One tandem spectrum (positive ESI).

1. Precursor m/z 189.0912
189.0918 92 C12H13O2+ precursor
174.0682 12 C11H10O2+•
171.0809 25 C12H11O+ (loss of H2O)
167.0560 14
162.0553 7
161.0966 100 C11H13O+ (loss of CO)
149.0454 7
147.9317 8
147.0809 23 C10H11O+ (loss of C2H2O)
145.1017 11 C11H13+ (loss of CO2)
143.0860 63 C11H11+ (loss of CH2O2)
133.1014 20 C10H13+ (loss of C2O2)
132.1023 9
129.0704 53 C10H9+ (loss of C2H4O2)
128.0626 15 C10H8+•
125.0967 12
119.0860 9 C9H11+ (loss of C3H2O2)
117.0704 6 C9H9+ (loss of C3H4O2)
111.0810 10
107.0861 8 C8H11+ (loss of C4H2O2)
106.9052 10
105.0706 18 C8H9+ (loss of C4H4O2)
95.0863 10
95.0499 10 C6H7O+ (loss of C6H6O)
93.0706 7 C7H9+ (loss of C5H4O2)
91.0549 7 C7H7+ (loss of C5H6O2)
86.0972 23
81.0707 9 C6H9+
Identity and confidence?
Level 4: C12H13O2+. tR 817 s.

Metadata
Source given for the study: C57BL/6
Acquired on: Q-Exactive
Study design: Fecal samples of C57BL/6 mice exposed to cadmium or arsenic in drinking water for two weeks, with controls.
Method: nanoLC Q-Exactive positive DDA
Project: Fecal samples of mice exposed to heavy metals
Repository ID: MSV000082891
